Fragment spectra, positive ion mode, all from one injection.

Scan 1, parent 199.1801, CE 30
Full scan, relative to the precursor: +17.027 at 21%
199.1809/66% <C11H23N2O+ precursor>
163.1484/6%
121.1010/6% <C9H13+ loss of C2H10N2O>
111.1176/6% <C8H15+ loss of C3H8N2O>
100.0760/33% <C5H10NO+ loss of C6H13N>
97.1016/6% <C7H13+>
95.0862/6% <C7H11+>
85.0652/5% <C5H9O+>
83.0861/9% <C6H11+>
81.0707/5% <C6H9+>
74.0971/100% <C4H12N+>
72.0451/12% <C3H6NO+>
69.0706/8% <C5H9+>
62.9907/4%
Interpretation: Likely formula C11H22N2O ([M+H]+, ion C11H23N2O+). Estimated probability 0.96. tR 36 s.
Ranked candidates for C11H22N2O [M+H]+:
  0.17 3-cyclohexyl-1,1-diethylurea, CCN(CC)C(=O)NC1CCCCC1
  0.83 none of these

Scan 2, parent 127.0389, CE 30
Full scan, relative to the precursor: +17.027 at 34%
127.0391/100% <C6H7O3+ precursor>
109.0290/21% <C6H5O2+ loss of H2O>
82.0656/14%
81.0707/13%
71.0499/8% <C4H7O+ loss of C2O2>
Interpretation: The ion is C6H7O3+. Estimated probability 1.00. tR 39 s.

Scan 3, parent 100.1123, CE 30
83.0863/100% <C6H11+ loss of NH3>
82.0296/23%
72.0451/41%
71.0499/11%
69.0347/13%
59.0502/18%
58.0298/22%
56.0502/29% <C3H6N+ loss of C3H8>
55.0552/99% <C4H7+ loss of C2H7N>
Interpretation: Likely formula C6H13N ([M+H]+, ion C6H14N+). Estimated probability 0.96. tR 43 s.
Ranked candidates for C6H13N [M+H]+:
  0.27 Cyclohexylamine, NC1CCCCC1
  0.73 none of these

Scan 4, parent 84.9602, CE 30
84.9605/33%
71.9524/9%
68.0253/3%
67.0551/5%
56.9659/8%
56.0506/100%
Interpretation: No annotation. tR 43 s.

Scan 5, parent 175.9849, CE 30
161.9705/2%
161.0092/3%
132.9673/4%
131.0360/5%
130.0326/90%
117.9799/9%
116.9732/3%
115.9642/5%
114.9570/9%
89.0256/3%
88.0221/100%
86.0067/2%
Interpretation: No confident match or formula. tR 52 s.

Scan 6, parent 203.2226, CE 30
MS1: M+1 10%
203.2245/16% <C10H27N4+ precursor>
130.1423/4%
129.1385/100% <C7H17N2+ loss of C3H10N2>
112.1129/43%
72.0817/2%
58.0658/2%
Interpretation: Spermine, NCCCNCCCCNCCCN; C10H26N4, [M+H]+. No standard was run. Estimated probability 0.91. tR 54 s.
Ranked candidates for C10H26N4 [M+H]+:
  0.91 Spermine, NCCCNCCCCNCCCN
  0.09 none of these

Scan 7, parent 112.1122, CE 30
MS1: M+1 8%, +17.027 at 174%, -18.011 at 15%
112.1129/100% <C7H14N+ precursor>
103.8644/1%
96.0083/1%
95.0493/1%
85.0846/1%
84.0813/28% <C5H10N+ loss of C2H4>
83.0861/1%
70.0656/1% <C4H8N+ loss of C3H6>
69.0347/1%
67.0551/1%
56.0502/1%
55.0551/1%
Interpretation: The ion is C7H14N+. Possibly formed in the source. Estimated probability 1.00. tR 57 s.

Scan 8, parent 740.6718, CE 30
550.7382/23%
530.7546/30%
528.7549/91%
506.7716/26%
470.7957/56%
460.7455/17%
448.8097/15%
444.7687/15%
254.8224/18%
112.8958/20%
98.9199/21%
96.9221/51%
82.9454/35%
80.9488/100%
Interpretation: Not annotated. tR 67 s.

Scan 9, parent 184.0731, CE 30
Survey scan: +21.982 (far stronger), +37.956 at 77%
184.0745/100% <C5H15NO4P+ precursor>
124.9998/10% <C2H6O4P+ loss of C3H9N>
86.0970/22% <C5H12N+ loss of H3PO4>
80.9489/1%
60.0818/6% <C3H10N+>
Interpretation: The ion is C5H15NO4P+. Possibly formed in the source. Estimated probability 1.00. tR 70 s.

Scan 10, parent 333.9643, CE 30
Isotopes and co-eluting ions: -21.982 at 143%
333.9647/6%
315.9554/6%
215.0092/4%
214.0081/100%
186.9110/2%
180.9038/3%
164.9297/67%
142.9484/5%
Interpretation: No annotation. tR 74 s.

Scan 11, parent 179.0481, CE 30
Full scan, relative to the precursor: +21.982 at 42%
162.0217/41% <C5H8NO3S+ loss of NH3>
144.0113/24% <C5H6NO2S+ loss of H2O + NH3>
116.0163/27% <C4H6NOS+ loss of CH5NO2>
86.9902/3% <C3H3OS+ loss of C2H8N2O2>
85.0294/2%
76.0224/100% <C2H6NS+>
58.9959/7% <C2H3S+>
Interpretation: C5H10N2O3S, seen as [M+H]+. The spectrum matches Cys-gly, OC(=O)CN=C(O)C(N)CS (MSI level 2). tR 79 s.

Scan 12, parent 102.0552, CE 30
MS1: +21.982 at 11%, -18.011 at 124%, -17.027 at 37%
87.0689/3%
85.0289/100% <C4H5O2+ loss of NH3>
84.0455/24% <C4H6NO+ loss of H2O>
74.0971/10%
60.0451/10% <C2H6NO+ loss of C2H2O>
58.0660/7% <C3H8N+ loss of CO2>
57.0346/13% <C3H5O+ loss of CH3NO>
56.0503/27% <C3H6N+ loss of CH2O2>
55.0551/4%
Interpretation: The ion is C4H8NO2+. Possibly formed in the source. Estimated probability 1.00. tR 79 s.

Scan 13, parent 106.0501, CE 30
88.0402/11% <C3H6NO2+ loss of H2O>
79.0549/5%
70.0295/5% <C3H4NO+ loss of 2 H2O>
60.0451/100% <C2H6NO+ loss of CH2O2>
58.0663/6%
55.9354/6%
Interpretation: SERINE, NC(CO)C(=O)O; C3H7NO3, [M+H]+. No standard was run. Estimated probability 0.92. tR 79 s.
Ranked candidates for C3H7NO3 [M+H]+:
  0.92 SERINE, NC(CO)C(=O)O
  0.08 none of these

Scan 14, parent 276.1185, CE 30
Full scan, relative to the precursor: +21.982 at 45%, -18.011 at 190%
259.0918/8%
258.1100/23% <C10H16N3O5+ loss of H2O>
241.0823/14% <C10H13N2O5+ loss of H2O + NH3>
200.0850/15%
180.9039/21%
160.0350/41% <C4H6N3O4+>
147.0769/60% <C5H11N2O3+>
130.0506/100% <C5H8NO3+>
101.0715/14% <C4H9N2O+>
98.9201/8%
84.0453/30% <C4H6NO+>
82.9455/13%
80.9489/15%
69.9950/8%
Interpretation: The ion is C10H18N3O6+. Likely class: Carboxylic acids and derivatives. Estimated probability 1.00. tR 81 s.

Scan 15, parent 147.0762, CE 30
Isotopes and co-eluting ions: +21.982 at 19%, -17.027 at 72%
130.0508/82% <C5H8NO3+ loss of NH3>
118.8624/6%
102.0554/29% <C4H8NO2+ loss of CH3NO>
101.0718/8% <C4H9N2O+ loss of CH2O2>
100.0475/7%
87.0450/6% <C4H7O2+ loss of CH4N2O>
84.0453/100% <C4H6NO+ loss of CH5NO2>
72.0817/12% <C4H10N+ loss of CHNO3>
Interpretation: Glutamine, NC(=O)CCC(N)C(=O)O; C5H10N2O3, [M+H]+. No standard was run. Estimated probability 0.91. tR 83 s.
Ranked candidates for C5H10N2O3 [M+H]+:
  0.91 Glutamine, NC(=O)CCC(N)C(=O)O
  0.09 none of these

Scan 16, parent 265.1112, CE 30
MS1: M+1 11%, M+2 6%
148.0427/2%
144.0474/25%
123.0752/3%
122.0712/100% <C6H8N3+>
98.0966/3%
72.0817/6% <C4H10N+>
Interpretation: The ion is C12H17N4OS+. Estimated probability 1.00. tR 85 s.

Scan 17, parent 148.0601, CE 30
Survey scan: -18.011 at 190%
131.0539/11%
130.0503/64% <C5H8NO3+ loss of H2O>
102.0561/29% <C4H8NO2+ loss of CH2O2>
88.0402/14%
85.0481/11%
84.0453/100% <C4H6NO+ loss of CH2O2 + H2O>
71.9953/14%
Interpretation: Neutral formula C5H9NO4 ([M+H]+); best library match glutamic acid, SMILES NC(CCC(=O)O)C(=O)O. tR 86 s.

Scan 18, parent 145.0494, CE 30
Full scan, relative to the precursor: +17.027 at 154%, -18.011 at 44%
145.0495/23% <C6H9O4+ precursor>
129.0551/10%
128.0707/14%
127.0392/37% <C6H7O3+ loss of H2O>
104.0715/15%
100.0218/21%
99.0443/100% <C5H7O2+ loss of CH2O2>
87.0450/48% <C4H7O2+ loss of C2H2O2>
86.0606/33%
85.0288/15% <C4H5O2+ loss of C2H4O2>
81.0347/18% <C5H5O+ loss of CH2O2 + H2O>
72.0817/9%
71.0499/21% <C4H7O+ loss of C2H2O3>
60.0566/14%
Interpretation: The ion is C6H9O4+. Possibly formed in the source. Estimated probability 1.00. tR 90 s.

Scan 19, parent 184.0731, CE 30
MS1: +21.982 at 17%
184.0745/100% <C5H15NO4P+ precursor>
166.0483/4%
124.9998/10% <C2H6O4P+ loss of C3H9N>
114.9570/1%
105.0337/1%
87.1005/1%
86.0970/21% <C5H12N+ loss of H3PO4>
60.0818/5% <C3H10N+ protonated trimethylamine>
58.0659/1%
Interpretation: Phosphocholine, C[N+](C)(C)CCOP(=O)([O-])O; C5H15NO4P, [M]+. No standard was run. Estimated probability 0.94. tR 91 s.
Ranked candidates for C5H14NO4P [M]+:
  0.94 Phosphocholine, C[N+](C)(C)CCOP(=O)([O-])O
  0.06 none of these

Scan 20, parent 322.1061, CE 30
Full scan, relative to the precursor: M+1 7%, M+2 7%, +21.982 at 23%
322.1059/3% <C11H20N3O6S+ precursor>
305.0802/3%
276.0998/16%
259.0762/11% <C10H15N2O4S+ loss of CH5NO2>
193.0652/4% <C6H13N2O3S+>
184.0605/7% <C8H10NO4+>
174.0211/6%
149.0455/3%
148.0426/100% <C5H10NO2S+>
147.0770/69% <C5H11N2O3+>
131.0169/5% <C5H7O2S+>
130.0508/32% <C5H8NO3+>
102.0375/10% <C4H8NS+>
84.0454/3%
Interpretation: Likely formula C11H19N3O6S ([M+H]+, ion C11H20N3O6S+). Estimated probability 0.99. tR 92 s.
Ranked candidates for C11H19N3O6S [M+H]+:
  0.13 CC(NC(CS)C(=O)O)C(=O)NC(CCC(N)=O)C(=O)O (in silico)
  0.87 none of these

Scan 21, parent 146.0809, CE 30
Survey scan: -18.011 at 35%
146.0807/100% <C6H12NO3+ precursor>
130.0509/71% <C5H8NO3+ loss of CH4>
129.0551/32% <C6H9O3+ loss of NH3>
128.0707/48% <C6H10NO2+ loss of H2O>
111.0443/26% <C6H7O2+ loss of H2O + NH3>
110.0609/35% <C6H8NO+ loss of 2 H2O>
100.0219/23%
99.0443/31% <C5H7O2+ loss of CH5NO>
87.0450/20% <C4H7O2+ loss of C2H5NO>
84.0456/59% <C4H6NO+ loss of C2H6O2>
82.0656/20% <C5H8N+ loss of CH2O2 + H2O>
81.0340/34% <C5H5O+ loss of CH7NO2>
72.0817/31% <C4H10N+ loss of C2H2O3>
71.0499/20% <C4H7O+ loss of C2H5NO2>
Interpretation: The ion is C6H12NO3+. Estimated probability 0.95. tR 93 s.

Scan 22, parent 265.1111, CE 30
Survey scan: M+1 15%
144.0474/26% <C6H10NOS+>
123.0751/2%
122.0712/100% <C6H8N3+>
Interpretation: The ion is C12H17N4OS+. Likely class: Diazines. Estimated probability 1.00. tR 96 s.

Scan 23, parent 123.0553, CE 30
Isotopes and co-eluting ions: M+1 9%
123.0556/100% <C6H7N2O+ precursor>
106.0288/1% <C6H4NO+ loss of NH3>
96.0449/3% <C5H6NO+ loss of HCN>
95.0493/1%
80.0502/8% <C5H6N+ loss of HNCO>
Interpretation: Nicotinamide, NC(=O)c1cccnc1; C6H6N2O, [M+H]+. No standard was run. Estimated probability 0.91. tR 97 s.
Ranked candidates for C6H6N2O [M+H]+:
  0.91 Nicotinamide, NC(=O)c1cccnc1
  0.09 none of these

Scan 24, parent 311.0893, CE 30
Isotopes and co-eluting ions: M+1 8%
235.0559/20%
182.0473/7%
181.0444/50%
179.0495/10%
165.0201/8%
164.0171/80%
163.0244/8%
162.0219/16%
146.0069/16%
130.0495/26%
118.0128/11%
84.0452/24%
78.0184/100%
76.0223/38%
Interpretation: No annotation. tR 98 s.

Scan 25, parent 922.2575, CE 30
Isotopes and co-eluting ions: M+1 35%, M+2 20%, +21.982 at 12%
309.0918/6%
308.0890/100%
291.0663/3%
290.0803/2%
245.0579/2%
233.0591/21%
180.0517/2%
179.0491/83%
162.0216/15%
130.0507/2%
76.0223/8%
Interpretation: No confident match or formula. tR 99 s.

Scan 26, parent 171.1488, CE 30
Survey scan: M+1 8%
171.1492/100% <C9H19N2O+ precursor>
143.0361/1%
142.0324/4%
93.0578/3%
92.0504/3% <C6H6N+ loss of C3H13NO>
89.0716/48% <C3H9N2O+ loss of C6H10>
83.0861/4% <C6H11+ loss of C3H8N2O>
72.0452/17% <C3H6NO+ loss of C6H13N>
55.0551/1%
Interpretation: The ion is C9H19N2O+. Estimated probability 1.00. tR 102 s.

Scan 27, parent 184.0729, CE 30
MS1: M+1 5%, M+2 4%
184.0745/100% <C5H15NO4P+ precursor>
142.0499/1%
124.9999/11% <C2H6O4P+ loss of C3H9N>
121.1010/1%
117.9800/1%
114.9570/1%
105.0340/2%
104.1078/1%
95.0862/1%
87.1005/1%
86.0970/22% <C5H12N+ loss of H3PO4>
84.0447/1%
81.0706/1%
60.0818/6% <C3H10N+ protonated trimethylamine>
Interpretation: Phosphocholine, C[N+](C)(C)CCOP(=O)([O-])O; C5H15NO4P, [M]+. No standard was run. Estimated probability 0.94. tR 102 s.
Ranked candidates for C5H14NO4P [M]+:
  0.94 Phosphocholine, C[N+](C)(C)CCOP(=O)([O-])O
  0.06 none of these

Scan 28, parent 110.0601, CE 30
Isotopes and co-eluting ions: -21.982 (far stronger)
110.0609/100% <C6H8NO+ precursor>
82.0656/16% <C5H8N+ loss of CO>
72.0991/8%
67.0551/10% <C5H7+ loss of HNCO>
55.0551/6% <C4H7+ loss of C2HNO>
Interpretation: The ion is C6H8NO+. Estimated probability 0.91. tR 104 s.

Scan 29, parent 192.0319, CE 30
192.0336/12% <C6H10NO4S+ precursor>
177.9565/17%
162.9686/17%
159.9472/6%
146.0271/100% <C5H8NO2S+ loss of CH2O2>
144.9583/15%
139.0025/6%
129.0187/14% <C5H5O4+ loss of CH5NS>
127.9565/7%
105.0012/9% <C3H5O2S+ loss of C3H5NO2>
100.0217/10% <C4H6NS+ loss of C2H4O4>
93.0375/10% <C3H9OS+ loss of C3HNO3>
88.0402/21% <C3H6NO2+>
57.0709/13% <C4H9+>
Interpretation: Likely formula C6H9NO4S ([M+H]+, ion C6H10NO4S+). Estimated probability 0.95. tR 104 s.
Ranked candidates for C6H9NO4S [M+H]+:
  0.29 2-methyl-1,3-thiazolidine-2,4-dicarboxylic acid, CC1(C(=O)O)NC(C(=O)O)CS1
  0.06 thiomorpholine-3,5-dicarboxylic acid, O=C(O)C1CSCC(C(=O)O)N1
  0.06 2-(carboxymethyl)-1,3-thiazolidine-4-carboxylic acid, O=C(O)CC1NC(C(=O)O)CS1
  0.59 none of these

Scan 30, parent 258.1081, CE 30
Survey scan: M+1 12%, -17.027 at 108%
258.1103/17% <C10H16N3O5+ precursor>
241.0829/24% <C10H13N2O5+ loss of NH3>
223.0697/9%
195.0781/14% <C9H11N2O3+ loss of CH5NO2>
187.1079/6% <C8H15N2O3+ loss of C2HNO2>
184.0746/8%
154.9684/81%
147.0771/14% <C5H11N2O3+>
130.0507/45% <C5H8NO3+>
129.0658/23% <C5H9N2O2+>
124.9997/6%
104.1078/97%
84.0454/100% <C4H6NO+>
62.9827/5%
Interpretation: The ion is C10H16N3O5+. This ion alone may not settle the call. Estimated probability 0.98. tR 108 s.

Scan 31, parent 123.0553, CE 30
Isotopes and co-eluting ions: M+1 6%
123.0557/100% <C6H7N2O+ precursor>
106.0290/1% <C6H4NO+ loss of NH3>
96.0451/2% <C5H6NO+ loss of HCN>
95.0502/1%
80.0503/9% <C5H6N+ loss of HNCO>
Interpretation: Nicotinamide, NC(=O)c1cccnc1; C6H6N2O, [M+H]+. No standard was run. Estimated probability 0.91. tR 108 s.
Ranked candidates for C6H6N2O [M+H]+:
  0.91 Nicotinamide, NC(=O)c1cccnc1
  0.09 none of these

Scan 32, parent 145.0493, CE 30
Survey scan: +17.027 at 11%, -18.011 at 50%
145.0496/24% <C6H9O4+ precursor>
129.0551/11%
128.0707/13%
127.0391/36% <C6H7O3+ loss of H2O>
111.0454/14%
110.0609/15%
99.0442/100% <C5H7O2+ loss of CH2O2>
98.0607/14%
84.0454/11%
83.0502/11% <C5H7O+ loss of CH2O3>
81.0340/19% <C5H5O+ loss of CH2O2 + H2O>
72.0817/19%
71.0499/18% <C4H7O+ loss of C2H2O3>
69.9556/49%
Interpretation: The ion is C6H9O4+. Possibly formed in the source. Estimated probability 1.00. tR 111 s.

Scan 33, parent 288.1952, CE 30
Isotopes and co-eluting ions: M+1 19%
172.1539/6%
171.1492/37%
135.0800/31% <C9H11O+>
123.1075/4%
119.0863/100% <C9H11+>
107.0502/23% <C7H7O+>
100.0758/24%
96.1182/4%
95.0493/10% <C6H7O+>
86.0962/4%
70.0656/5%
Interpretation: The ion is C18H26NO2+. Estimated probability 1.00. tR 111 s.

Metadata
Source: Homo sapiens
Instrument: Agilent 6545 QTOF
Preparation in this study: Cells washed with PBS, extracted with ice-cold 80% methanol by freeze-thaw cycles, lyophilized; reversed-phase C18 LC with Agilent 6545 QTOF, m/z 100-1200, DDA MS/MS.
Strain: MDA-MB-231
Material: breast cancer cells
Extract: 80% methanol
Genotype: KDM2B knockdown (shKDM2B)
This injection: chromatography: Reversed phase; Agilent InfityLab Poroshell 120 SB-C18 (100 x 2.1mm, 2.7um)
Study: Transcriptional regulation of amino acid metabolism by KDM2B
